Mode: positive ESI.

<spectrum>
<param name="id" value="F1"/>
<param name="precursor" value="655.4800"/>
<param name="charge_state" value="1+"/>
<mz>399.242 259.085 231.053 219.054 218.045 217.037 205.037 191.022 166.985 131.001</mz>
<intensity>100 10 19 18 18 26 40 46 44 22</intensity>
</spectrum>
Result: No confident match or formula. It comes off at 8.3 min.

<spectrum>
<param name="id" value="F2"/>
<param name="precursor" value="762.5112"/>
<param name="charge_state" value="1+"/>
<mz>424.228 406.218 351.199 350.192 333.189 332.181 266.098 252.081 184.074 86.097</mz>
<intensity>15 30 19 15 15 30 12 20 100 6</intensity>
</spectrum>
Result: Level 4: C43H73NO8P+. It comes off at 7.8 min.
Peaks: 86.097 C5H12N+; 184.074 C5H15NO4P+; 252.081 C19H10N+; 266.098 C20H12N+; 350.192 C26H24N+; 351.199 C26H25N+•; 406.218 C29H28NO+

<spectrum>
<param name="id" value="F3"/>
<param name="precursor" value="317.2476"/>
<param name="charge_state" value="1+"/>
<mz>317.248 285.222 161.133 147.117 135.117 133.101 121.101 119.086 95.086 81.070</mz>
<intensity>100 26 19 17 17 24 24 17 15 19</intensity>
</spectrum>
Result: Ion formula C21H33O2+; adduct and structure open. Estimated probability 1.00. It comes off at 8.4 min.
Peaks: 81.070 C6H9+; 95.086 C7H11+; 119.086 C9H11+ (C12H22O2 lost); 121.101 C9H13+ (C12H20O2 lost); 133.101 C10H13+ (C11H20O2 lost); 135.117 C10H15+ (C11H18O2 lost); 147.117 C11H15+ (C10H18O2 lost); 161.133 C12H17+ (C9H16O2 lost); 285.222 C20H29O+ (CH4O lost); 317.248 C21H33O2+ precursor

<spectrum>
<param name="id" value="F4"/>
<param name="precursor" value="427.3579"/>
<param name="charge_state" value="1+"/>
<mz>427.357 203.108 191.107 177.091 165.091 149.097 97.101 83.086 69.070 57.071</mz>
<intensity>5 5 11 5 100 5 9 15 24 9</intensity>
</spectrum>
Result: Ion formula C29H47O2+; adduct and structure open. Class: Prenol lipids. Estimated probability 0.99. It comes off at 8.0 min.
Peaks: 57.071 C4H9+; 69.070 C5H9+; 83.086 C6H11+; 97.101 C7H13+; 149.097 C10H13O+; 165.091 C10H13O2+; 177.091 C11H13O2+; 191.107 C12H15O2+; 203.108 C13H15O2+; 427.357 C29H47O2+ precursor

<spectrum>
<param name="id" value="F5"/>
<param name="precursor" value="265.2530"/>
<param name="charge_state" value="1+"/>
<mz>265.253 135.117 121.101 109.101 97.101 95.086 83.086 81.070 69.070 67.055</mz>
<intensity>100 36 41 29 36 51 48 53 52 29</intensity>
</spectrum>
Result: Ion formula C18H33O+; adduct and structure open. Class: Fatty Acyls. Estimated probability 1.00. It comes off at 7.8 min.
Peaks: 67.055 C5H7+ (C13H26O lost); 69.070 C5H9+ (C13H24O lost); 81.070 C6H9+ (C12H24O lost); 83.086 C6H11+ (C12H22O lost); 95.086 C7H11+ (C11H22O lost); 97.101 C7H13+ (C11H20O lost); 109.101 C8H13+ (C10H20O lost); 121.101 C9H13+ (C9H20O lost); 135.117 C10H15+ (C8H18O lost); 265.253 C18H33O+ precursor

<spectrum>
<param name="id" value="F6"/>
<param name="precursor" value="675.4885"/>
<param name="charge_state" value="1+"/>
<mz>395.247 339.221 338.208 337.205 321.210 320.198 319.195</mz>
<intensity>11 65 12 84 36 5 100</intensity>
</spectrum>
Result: Unknown. It comes off at 7.9 min.

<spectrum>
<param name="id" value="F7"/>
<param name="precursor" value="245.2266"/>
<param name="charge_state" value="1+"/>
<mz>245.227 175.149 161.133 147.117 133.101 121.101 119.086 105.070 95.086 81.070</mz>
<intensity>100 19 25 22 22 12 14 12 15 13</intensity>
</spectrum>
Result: Ion formula C18H29+; adduct and structure open. Estimated probability 1.00. It comes off at 7.9 min.
Peaks: 81.070 C6H9+ (C12H20 lost); 95.086 C7H11+ (C11H18 lost); 105.070 C8H9+ (C10H20 lost); 119.086 C9H11+ (C9H18 lost); 121.101 C9H13+ (C9H16 lost); 133.101 C10H13+ (C8H16 lost); 147.117 C11H15+ (C7H14 lost); 161.133 C12H17+ (C6H12 lost); 175.149 C13H19+ (C5H10 lost); 245.227 C18H29+ precursor

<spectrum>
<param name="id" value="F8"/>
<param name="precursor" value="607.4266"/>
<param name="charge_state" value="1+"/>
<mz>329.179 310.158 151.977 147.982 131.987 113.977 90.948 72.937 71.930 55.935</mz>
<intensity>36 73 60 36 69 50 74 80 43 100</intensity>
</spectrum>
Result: No confident match or formula. It comes off at 8.2 min.

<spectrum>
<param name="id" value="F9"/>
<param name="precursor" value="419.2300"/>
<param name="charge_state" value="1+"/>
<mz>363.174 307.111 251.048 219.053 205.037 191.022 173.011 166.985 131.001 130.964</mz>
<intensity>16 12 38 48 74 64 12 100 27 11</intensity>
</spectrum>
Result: Unknown. It comes off at 8.1 min.

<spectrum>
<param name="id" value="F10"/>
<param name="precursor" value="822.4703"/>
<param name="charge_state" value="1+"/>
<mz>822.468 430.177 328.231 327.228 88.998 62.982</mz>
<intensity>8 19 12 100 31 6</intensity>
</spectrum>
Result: No confident match or formula. It comes off at 7.9 min.

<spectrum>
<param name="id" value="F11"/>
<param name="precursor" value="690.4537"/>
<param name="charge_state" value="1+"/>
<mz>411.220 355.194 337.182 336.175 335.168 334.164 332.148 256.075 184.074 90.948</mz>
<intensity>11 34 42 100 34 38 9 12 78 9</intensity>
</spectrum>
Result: Unassigned. It comes off at 7.9 min.

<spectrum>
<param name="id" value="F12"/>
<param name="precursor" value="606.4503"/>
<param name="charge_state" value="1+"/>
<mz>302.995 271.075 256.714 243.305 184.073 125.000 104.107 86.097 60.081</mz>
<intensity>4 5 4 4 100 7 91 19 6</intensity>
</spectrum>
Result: LPC 24:1, C32H64NO7P, [M+H]+; lysophosphatidylcholine by its class-specific fragments. The chain is known only by its carbons and double bonds. It comes off at 8.4 min.
Peaks: 60.081 C3H10N+; 86.097 C5H12N+; 104.107 C5H14NO+; 125.000 C2H6O4P+; 184.073 C5H15NO4P+

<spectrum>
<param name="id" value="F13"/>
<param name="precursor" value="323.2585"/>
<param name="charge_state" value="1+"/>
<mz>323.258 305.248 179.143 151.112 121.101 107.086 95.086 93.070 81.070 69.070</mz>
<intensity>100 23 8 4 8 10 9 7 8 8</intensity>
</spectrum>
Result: Likely formula C20H34O3 ([M+H]+, ion C20H35O3+). Class: Hydroxy acids and derivatives. Estimated probability 0.85. It comes off at 8.0 min.
Possible structures for C20H34O3 [M+H]+ (probability): CCCc1oc(CCCCCCCCCCC(=O)O)c(C)c1C 0.19; CCCCCc1oc(CCCCCCCCC(=O)O)c(C)c1C 0.10; none of these 0.71
Peaks: 69.070 C5H9+; 81.070 C6H9+; 93.070 C7H9+; 95.086 C7H11+; 107.086 C8H11+; 121.101 C9H13+; 151.112 C10H15O+ (C10H20O2 lost); 179.143 C12H19O+ (C8H16O2 lost); 305.248 C20H33O2+ (H2O lost); 323.258 C20H35O3+ precursor

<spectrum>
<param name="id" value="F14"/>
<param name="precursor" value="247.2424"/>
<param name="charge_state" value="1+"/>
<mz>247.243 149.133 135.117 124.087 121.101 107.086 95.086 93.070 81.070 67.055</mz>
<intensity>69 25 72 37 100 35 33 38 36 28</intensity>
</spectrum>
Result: Ion formula C18H31+; adduct and structure open. Estimated probability 1.00. It comes off at 7.8 min.
Peaks: 67.055 C5H7+ (C13H24 lost); 81.070 C6H9+ (C12H22 lost); 93.070 C7H9+ (C11H22 lost); 95.086 C7H11+ (C11H20 lost); 107.086 C8H11+ (C10H20 lost); 121.101 C9H13+ (C9H18 lost); 135.117 C10H15+ (C8H16 lost); 149.133 C11H17+ (C7H14 lost); 247.243 C18H31+ precursor

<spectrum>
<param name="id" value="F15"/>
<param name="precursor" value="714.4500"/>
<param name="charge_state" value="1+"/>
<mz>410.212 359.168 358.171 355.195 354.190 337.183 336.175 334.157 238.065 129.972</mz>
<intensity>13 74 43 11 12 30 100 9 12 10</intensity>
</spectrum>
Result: No annotation. It comes off at 7.8 min.

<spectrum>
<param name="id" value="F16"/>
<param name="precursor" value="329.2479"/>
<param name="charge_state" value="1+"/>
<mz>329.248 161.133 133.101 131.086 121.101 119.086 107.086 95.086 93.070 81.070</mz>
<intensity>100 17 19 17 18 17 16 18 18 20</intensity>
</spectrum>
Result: Ion formula C22H33O2+; adduct and structure open. Class: Fatty Acyls. Estimated probability 1.00. It comes off at 7.7 min.
Peaks: 81.070 C6H9+; 93.070 C7H9+; 95.086 C7H11+; 107.086 C8H11+; 119.086 C9H11+; 121.101 C9H13+; 131.086 C10H11+ (C12H22O2 lost); 133.101 C10H13+ (C12H20O2 lost); 161.133 C12H17+ (C10H16O2 lost); 329.248 C22H33O2+ precursor

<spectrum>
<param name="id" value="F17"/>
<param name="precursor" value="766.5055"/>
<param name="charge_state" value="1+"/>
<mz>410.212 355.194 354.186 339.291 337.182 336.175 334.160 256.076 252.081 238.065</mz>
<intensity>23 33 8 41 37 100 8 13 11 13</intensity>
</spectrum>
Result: Unknown. It comes off at 7.8 min.

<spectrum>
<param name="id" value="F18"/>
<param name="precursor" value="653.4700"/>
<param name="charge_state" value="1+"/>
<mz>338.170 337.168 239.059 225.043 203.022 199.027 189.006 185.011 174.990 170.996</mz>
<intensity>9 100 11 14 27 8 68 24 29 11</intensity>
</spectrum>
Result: Not annotated. It comes off at 8.1 min.

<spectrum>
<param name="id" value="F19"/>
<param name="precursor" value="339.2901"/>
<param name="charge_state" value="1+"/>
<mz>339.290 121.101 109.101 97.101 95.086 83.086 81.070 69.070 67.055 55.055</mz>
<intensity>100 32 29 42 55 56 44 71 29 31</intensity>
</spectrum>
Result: Ion formula C21H39O3+; adduct and structure open. Class: Glycerolipids. Estimated probability 1.00. It comes off at 7.8 min.
Peaks: 55.055 C4H7+; 67.055 C5H7+; 69.070 C5H9+; 81.070 C6H9+; 83.086 C6H11+; 95.086 C7H11+; 97.101 C7H13+; 109.101 C8H13+; 121.101 C9H13+; 339.290 C21H39O3+ precursor

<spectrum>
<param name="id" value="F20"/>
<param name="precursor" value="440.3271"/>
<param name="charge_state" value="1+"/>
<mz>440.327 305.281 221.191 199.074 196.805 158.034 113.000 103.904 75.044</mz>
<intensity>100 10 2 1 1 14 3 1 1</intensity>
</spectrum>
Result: Unassigned. It comes off at 8.2 min.

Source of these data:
Species: Mus musculus
Mass spectrometer: Q Exactive
Extract: methanol-water (1:1)
Method: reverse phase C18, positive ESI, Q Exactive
Title: ABX 3D Mouse Plates 1-16
